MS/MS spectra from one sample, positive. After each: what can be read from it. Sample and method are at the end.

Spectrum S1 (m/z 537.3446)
[537.3459,40] C29H50N2O5P+ (precursor);[476.2931,5] C27H43NO4P+;[414.3361,14] C27H44NO2+;[396.3258,100] C27H42NO+;[378.3158,16] C27H40N+;[253.1942,17] C19H25+;[159.1165,3] C12H15+;[157.1012,7] C12H13+;[147.1168,7] C11H15+;[126.1276,5] C8H16N+;[109.1011,4] C8H13+;[70.0654,5] C4H8N+
Call: C29H49N2O5P, [M+H]+, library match (level 2). SMILES CC1CCC2(NC1)OC1CC3C4CC=C5CC(OP(=O)(O)OCCN)CCC5(C)C4CCC3(C)C1C2C. Eluted at 3.6 min.

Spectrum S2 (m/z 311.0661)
[311.0654,100] C16H11N2O5+ (precursor);[297.0504,9] C15H9N2O5+;[294.0638,20] C16H10N2O4+•;[293.0545,12] C16H9N2O4+;[283.0710,81] C15H11N2O4+;[266.0680,6];[265.0609,58] C15H9N2O3+;[265.0353,5];[237.0661,5] C14H9N2O2+;[153.0513,5];[133.0999,5];[109.1011,6];[93.0697,5];[81.0700,7]
Call: C16H11N2O5+; most likely C16H10N2O5 as [M+H]+. No structure assigned. (p = 0.82). Eluted at 3.6 min.

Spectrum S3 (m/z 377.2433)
[377.2423,4] C21H33N2O4+ (precursor);[359.2326,36] C21H31N2O3+;[313.2271,19] C20H29N2O+;[230.1538,13] C15H20NO+;[84.0808,100] C5H10N+
Call: Tentative composition C21H33N2O4+. (p = 0.76). Eluted at 3.8 min.

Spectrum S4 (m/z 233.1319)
[233.1327,12] C10H21N2O2S+ (precursor);[156.1019,100] C8H14NO2+;[149.0743,47] C5H13N2OS+;[132.0477,17] C5H10NOS+;[131.0637,9] C5H11N2S+;[114.0913,9] C6H12NO+;[114.0372,5] C5H8NS+;[102.0372,10] C4H8NS+;[86.0965,10] C5H12N+;[85.0649,20] C5H9O+;[78.0374,7] C2H8NS+;[72.0447,8] C3H6NO+;[57.0704,36] C4H9+
Call: C10H21N2O2S+; most likely C10H20N2O2S as [M+H]+. No structure assigned. (p = 0.99). Eluted at 3.8 min.
Structure candidates for C10H20N2O2S [M+H]+, most likely first: 0.15 CCC(C)C(=O)NCCC(=O)NCCS (in silico); 0.85 not listed

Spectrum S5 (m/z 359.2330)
[359.2325,30] C21H31N2O3+ (precursor);[313.2275,17] C20H29N2O+;[230.1542,15] C15H20NO+;[84.0809,100] C5H10N+
Call: Ion formula C21H31N2O3+; adduct and structure open. (p = 0.98). Eluted at 3.8 min.

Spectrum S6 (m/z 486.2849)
[486.2843,100] C28H40NO6+ (precursor);[468.2736,24] C28H38NO5+;[442.2958,6] C27H40NO4+;[385.2366,15] C24H33O4+;[313.1796,43] C20H25O3+;[217.0860,19] C13H13O3+;[205.0859,15] C12H13O3+;[161.1321,6] C12H17+;[156.1021,8] C8H14NO2+;[153.0546,13] C8H9O3+;[147.1169,15] C11H15+;[133.1011,17] C10H13+;[109.1012,14] C8H13+;[84.0445,25] C4H6NO+
Call: Ion formula C28H40NO6+; adduct and structure open. (p = 0.98). Eluted at 3.8 min.

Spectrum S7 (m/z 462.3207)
[462.3207,100] C27H44NO5+ (precursor);[444.3111,12] C27H42NO4+;[418.3308,4] C26H44NO3+;[361.2731,4] C23H37O3+;[289.2154,18] C19H29O2+;[271.2057,13] C19H27O+;[253.1952,15] C19H25+;[241.1932,2];[161.1323,8] C12H17+;[159.1161,2] C12H15+;[156.1014,2] C8H14NO2+;[147.1164,3] C11H15+;[95.0851,3] C7H11+;[84.0444,6] C4H6NO+
Call: Ion formula C27H44NO5+; adduct and structure open. (p = 1.00). Eluted at 3.8 min.

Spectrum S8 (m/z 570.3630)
[355.2665,5];[180.0867,5] C6H14NO5+;[162.0760,100] C6H12NO4+;[144.0653,11] C6H10NO3+;[126.0550,13] C6H8NO2+;[96.0444,16] C5H6NO+;[84.0445,5] C4H6NO+;[72.0447,29] C3H6NO+
Call: C30H52NO9+; most likely C30H51NO9 as [M+H]+. No structure assigned. (p = 0.95). Eluted at 3.8 min.

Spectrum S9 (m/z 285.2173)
[285.2162,30] C15H29N2O3+ (precursor);[270.1367,15];[269.1282,7];[257.1292,8];[211.1807,23] C12H23N2O+;[211.1225,13];[186.1488,72] C10H20NO2+;[172.1330,10] C9H18NO2+;[157.1018,7] C12H13+;[130.0866,7] C6H12NO2+;[112.1120,54] C7H14N+;[98.0964,100] C6H12N+;[86.0966,7] C5H12N+;[81.0699,10] C6H9+
Call: Ion formula C15H29N2O3+; adduct and structure open. (p = 0.91). Eluted at 3.9 min.

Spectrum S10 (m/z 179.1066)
[179.1066,20] C11H15O2+ (precursor);[161.0961,13] C11H13O+;[137.0960,13] C9H13O+;[133.1011,28] C10H13+;[119.0855,100] C9H11+;[117.0698,5] C9H9+;[105.0699,5] C8H9+;[91.0542,20] C7H7+
Call: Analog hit: 3-hydroxy-4,6-nonadienoic acid | CCC=CC=CC(O)CC(=O)O | [M+H-H2O]+ | delta +26.0157 | +C2H2. (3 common, 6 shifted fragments) That gives C11H15O2+. Reads as C2H2 more (two carbons and a double bond). The link is tentative. Eluted at 3.9 min.

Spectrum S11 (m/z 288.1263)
[288.1263,100] C13H22NO4S+ (precursor);[242.0844,3];[224.0738,4] C11H14NO2S+;[129.0909,86] C7H13O2+;[127.0211,9] C6H7OS+;[112.0757,5] C6H10NO+;[101.0597,83] C5H9O2+;[83.0492,9] C5H7O+;[55.0547,12] C4H7+
Call: Formula C13H21NO4S ([M+H]+), rings plus double bonds: 4. No structure assigned. Eluted at 3.9 min.

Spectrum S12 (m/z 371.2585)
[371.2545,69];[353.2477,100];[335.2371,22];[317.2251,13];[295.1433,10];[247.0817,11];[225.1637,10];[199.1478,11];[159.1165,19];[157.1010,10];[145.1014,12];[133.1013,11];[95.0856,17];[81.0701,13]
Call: Not annotated. Eluted at 4.0 min.

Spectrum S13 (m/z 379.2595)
[379.2580,13] C21H35N2O4+ (precursor);[361.2483,27] C21H33N2O3+;[315.2426,18] C20H31N2O+;[277.1178,3];[232.1699,10] C15H22NO+;[135.1166,10];[130.0863,4];[95.0855,3];[84.0809,100] C5H10N+;[82.0653,3];[81.0699,3]
Call: Ion C21H35N2O4+; neutral C21H34N2O4, RDBE 6; structure open. Eluted at 4.0 min.

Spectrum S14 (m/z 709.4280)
[445.2810,7] C24H37N4O4+;[397.2785,9];[369.2860,5] C19H37N4O3+;[346.2121,7] C19H28N3O3+;[313.1536,13];[298.2126,51] C15H28N3O3+;[253.1916,10] C14H25N2O2+;[247.1442,15] C14H19N2O2+;[219.1495,16] C13H19N2O+;[199.1441,100] C10H19N2O2+;[171.1492,61] C9H19N2O+;[166.0862,4];[120.0807,44] C8H10N+;[72.0810,54] C4H10N+
Call: C38H57N6O7+; most likely C38H56N6O7 as [M+H]+. No structure assigned. (p = 1.00). Eluted at 4.1 min.
Structure candidates for C38H56N6O7 [M+H]+, most likely first: 0.22 CC(C)C(N)C(=O)NC(C(=O)NC(C(=O)NC(C(=O)NC(Cc1ccccc1)C(=O)NC(Cc1ccccc1)C(=O)O)C(C)C)C(C)C)C(C)C (in silico); 0.78 not listed

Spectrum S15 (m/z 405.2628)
[405.2638,100] C24H37O5+ (precursor);[387.2534,37] C24H35O4+;[369.2432,44] C24H33O3+;[351.2313,63] C24H31O2+;[341.2480,14] C23H33O2+;[333.2201,20] C24H29O+;[311.2007,11] C21H27O2+;[175.1114,16] C12H15O+;[147.1167,16] C11H15+;[145.1010,11] C11H13+;[119.0855,11] C9H11+;[107.0854,11] C8H11+;[95.0857,13] C7H11+;[81.0699,11] C6H9+
Call: C24H37O5+; most likely C24H36O5 as [M+H]+. No structure assigned. (p = 0.84). Eluted at 4.1 min.

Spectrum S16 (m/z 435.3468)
[417.3379,75];[399.3273,56];[289.2168,46] C19H29O2+;[273.2214,72] C19H29O+;[271.2057,84];[255.2109,57];[161.1326,42] C12H17+;[159.1169,42] C12H15+;[147.1167,40] C11H15+;[109.1010,39] C8H13+;[107.0855,44] C8H11+;[99.0804,100];[81.0700,90] C6H9+;[69.0701,39] C5H9+
Call: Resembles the [M+H]+ spectrum of 24-oxocholesterol (LMST01010133) (CC(C)C(=O)CCC(C)C1CCC2C3CC=C4CC(O)CCC4(C)C3CCC12C, m/z 401.3414); the precursor differs by +H2O2. 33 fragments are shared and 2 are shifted. That gives C27H46O4 ([M+H]+). The formula is firmer than the structure. Eluted at 4.2 min.

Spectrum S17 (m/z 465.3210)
[447.3104,12] C27H43O5+;[411.2889,32] C27H39O3+;[393.2789,28] C27H37O2+;[271.2057,15] C19H27O+;[269.1899,44];[255.2112,13] C19H27+;[253.1948,25] C19H25+;[159.1169,15] C12H15+;[157.0860,100] C8H13O3+;[111.0805,29] C7H11O+;[101.0596,22] C5H9O2+;[95.0855,18] C7H11+;[83.0856,11] C6H11+;[69.0702,15] C5H9+
Call: Ion formula C27H45O6+; adduct and structure open. (p = 0.95). Eluted at 4.2 min.

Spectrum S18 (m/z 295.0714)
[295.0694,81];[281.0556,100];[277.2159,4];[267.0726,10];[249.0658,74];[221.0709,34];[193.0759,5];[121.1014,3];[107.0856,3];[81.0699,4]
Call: Not annotated. Eluted at 4.4 min.

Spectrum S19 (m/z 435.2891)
[435.2878,86] C29H39O3+ (precursor);[315.1678,42];[201.1640,27] C15H21+;[201.1271,18] C14H17O+;[199.1481,16] C15H19+;[189.1639,29] C14H21+;[187.1481,100] C14H19+;[175.1481,22] C13H19+;[173.1328,38] C13H17+;[161.1320,19] C12H17+;[159.1169,35] C12H15+;[145.1014,35] C11H13+;[133.1010,29] C10H13+;[119.0856,27] C9H11+
Call: Ion formula C29H39O3+; adduct and structure open. (p = 0.99). Eluted at 4.4 min.

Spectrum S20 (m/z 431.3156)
[431.3211,50];[413.3059,100] C27H41O3+;[395.2949,21] C27H39O2+;[273.2210,20] C19H29O+;[255.2110,25] C19H27+;[161.1323,27] C12H17+;[159.1170,31] C12H15+;[147.1167,19] C11H15+;[145.1010,24] C11H13+;[121.1010,26];[109.1011,18] C8H13+;[101.0598,18] C5H9O2+;[95.0853,25] C7H11+;[81.0701,26] C6H9+
Call: Level 3: related to the [M+H-2H2O]+ ion of Muricholic acid, CC(CCC(=O)O)C1CCC2C3C(O)C(O)C4CC(O)CCC4(C)C3CCC12C, with +C3H6O (+58.0419 Da). (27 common, 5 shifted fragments) That gives C27H43O4+. The scaffold is a hypothesis. Eluted at 4.4 min.

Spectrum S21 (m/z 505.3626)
[505.3662,70] C29H49N2O5+ (precursor);[487.3529,100] C29H47N2O4+;[469.3425,30] C29H45N2O3+;[337.2527,28];[319.2414,18];[309.2573,27];[255.2108,50];[147.1170,13] C11H15+;[145.1007,12] C11H13+;[133.0973,17] C5H13N2O2+;[116.0705,25] C5H10NO2+;[115.0866,60] C5H11N2O+;[107.0854,14] C8H11+;[70.0654,48] C4H8N+
Call: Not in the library, but it fragments like a known compound (CC(CCC(=O)O)C1CCC2C3C(O)CC4CC(N5CCCC5C(=O)O)CCC4(C)C3CC(O)C12C) offset by -0.9840 = +HN -O. (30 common, 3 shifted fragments) So [M+H]+ of C29H48N2O5. The scaffold is a hypothesis. Eluted at 4.5 min.

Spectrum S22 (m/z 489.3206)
[489.3167,100] C29H45O6+ (precursor);[453.2991,20] C29H41O4+;[443.3148,21] C28H43O4+;[427.3214,36];[425.3067,28];[191.1427,35] C13H19O+;[187.1486,27] C14H19+;[173.1326,40] C13H17+;[161.1328,20] C12H17+;[159.1171,41] C12H15+;[147.1166,25] C11H15+;[145.1014,32] C11H13+;[119.0854,23] C9H11+;[95.0856,24] C7H11+
Call: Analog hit: Arjungenin | CC1(C)CCC2(C(=O)O)CCC3(C)C(=CCC4C5(C)CC(O)C(O)C(C)(CO)C5CCC43C)C2C1O | [M+H-H2O]+ | delta +1.9793 | +O -CH2. (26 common, 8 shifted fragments) That gives C29H45O6+. Treat the relationship as a lead only. Eluted at 4.5 min.

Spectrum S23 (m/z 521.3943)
[521.3949,100] C30H53N2O5+ (precursor);[503.3839,51] C30H51N2O4+;[485.3727,49] C30H49N2O3+;[339.2687,16];[321.2577,15];[229.1588,8] C16H21O+;[211.1482,7] C16H19+;[147.1126,52] C6H15N2O2+;[135.1169,9];[130.0862,54] C6H12NO2+;[129.1022,74] C6H13N2O+;[107.0853,9] C8H11+;[95.0853,7] C7H11+;[84.0809,96] C5H10N+
Call: C30H53N2O5+; most likely C30H52N2O5 as [M+H]+. No structure assigned. (p = 0.98). Eluted at 4.5 min.

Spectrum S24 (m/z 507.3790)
[507.3801,59] C29H51N2O5+ (precursor);[489.3688,56] C29H49N2O4+;[471.3577,98] C29H47N2O3+;[408.3249,13] C28H42NO+;[339.2689,13];[321.2570,9];[215.1799,7] C16H23+;[133.0968,25] C5H13N2O2+;[116.0706,38] C5H10NO2+;[115.0866,38] C5H11N2O+;[109.1012,4] C8H13+;[107.0855,5] C8H11+;[100.0756,7] C5H10NO+;[70.0654,100] C4H8N+
Call: C29H51N2O5+; most likely C29H50N2O5 as [M+H]+. No structure assigned. Class: Steroids and steroid derivatives. (p = 0.94). Eluted at 4.5 min.

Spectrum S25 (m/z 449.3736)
[449.3737,100] C27H49N2O3+ (precursor);[432.3473,13] C27H46NO3+;[431.3630,48] C27H47N2O2+;[414.3361,68] C27H44NO2+;[413.3524,20] C27H45N2O+;[413.3031,3];[396.3260,49] C27H42NO+;[395.2930,3];[271.2055,5];[147.1163,3] C11H15+;[112.0757,13] C6H10NO+;[107.0856,3] C8H11+;[95.0855,3] C7H11+;[75.0919,3] C3H11N2+
Call: C27H49N2O3+; most likely C27H48N2O3 as [M+H]+. No structure assigned. (p = 0.88). Eluted at 4.5 min.
Structure candidates for C27H48N2O3 [M+H]+, most likely first: 0.10 CC(CCC(=O)NCCCN)C1CCC2C3CCC4CC(O)CCC4(C)C3CC(O)C12C (in silico); 0.09 CC(CCC(=O)NCCCN)C1CCC2C3C(O)CC4CCCCC4(C)C3CC(O)C12C (in silico); 0.81 not listed

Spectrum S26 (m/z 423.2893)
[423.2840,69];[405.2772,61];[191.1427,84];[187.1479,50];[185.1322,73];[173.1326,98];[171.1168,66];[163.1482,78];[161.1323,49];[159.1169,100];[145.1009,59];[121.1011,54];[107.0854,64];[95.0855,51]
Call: Not annotated. Eluted at 4.6 min.

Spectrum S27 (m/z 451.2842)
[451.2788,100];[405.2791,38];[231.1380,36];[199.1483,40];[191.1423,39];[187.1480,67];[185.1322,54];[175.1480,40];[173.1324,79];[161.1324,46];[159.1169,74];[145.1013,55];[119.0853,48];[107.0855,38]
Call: No confident match or formula. Eluted at 4.6 min.

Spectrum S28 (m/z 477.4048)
[477.4048,100] C29H53N2O3+ (precursor);[459.3940,45] C29H51N2O2+;[441.3837,57] C29H49N2O+;[424.3581,6] C29H46NO+;[339.2672,2];[321.2578,3];[215.1796,3] C16H23+;[185.1642,3] C10H21N2O+;[168.1381,4] C10H18NO+;[107.0856,2] C8H11+;[103.1229,11] C5H15N2+;[86.0965,44] C5H12N+;[84.0809,7] C5H10N+;[81.0699,3] C6H9+
Call: C29H53N2O3+; most likely C29H52N2O3 as [M+H]+. No structure assigned. (p = 0.95). Eluted at 4.7 min.
Structure candidates for C29H52N2O3 [M+H]+, most likely first: 0.19 CC(CCC(=O)NCCCCCN)C1CCC2C3CC(O)C4CC(O)CCC4(C)C3CCC12C (in silico); 0.81 not listed

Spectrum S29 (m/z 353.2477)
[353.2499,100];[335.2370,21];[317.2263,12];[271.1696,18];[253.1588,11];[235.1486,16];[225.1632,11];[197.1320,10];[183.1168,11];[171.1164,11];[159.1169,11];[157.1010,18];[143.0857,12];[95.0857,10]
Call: Unknown. Eluted at 4.7 min.

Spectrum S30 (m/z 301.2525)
[301.2524,100] C21H33O+ (precursor);[283.2418,84] C21H31+;[189.1636,76] C14H21+;[187.1483,26] C14H19+;[175.1481,31] C13H19+;[161.1321,19] C12H17+;[159.1163,19] C12H15+;[135.1166,26];[133.1011,22] C10H13+;[121.1010,25];[119.0856,20] C9H11+;[107.0854,27] C8H11+;[95.0855,31] C7H11+;[81.0700,26] C6H9+
Call: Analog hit: 2-Androstenone | CC12CCC3C(CCC4CC=CCC43C)C1CCC2=O | [M+H]+ | delta +28.0313 | +C2H4. 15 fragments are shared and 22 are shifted. So [M+H]+ of C21H32O. The formula is firmer than the structure. Eluted at 4.7 min.

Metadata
Source given for the study: environmental samples
Instrument: Q Exactive
Method: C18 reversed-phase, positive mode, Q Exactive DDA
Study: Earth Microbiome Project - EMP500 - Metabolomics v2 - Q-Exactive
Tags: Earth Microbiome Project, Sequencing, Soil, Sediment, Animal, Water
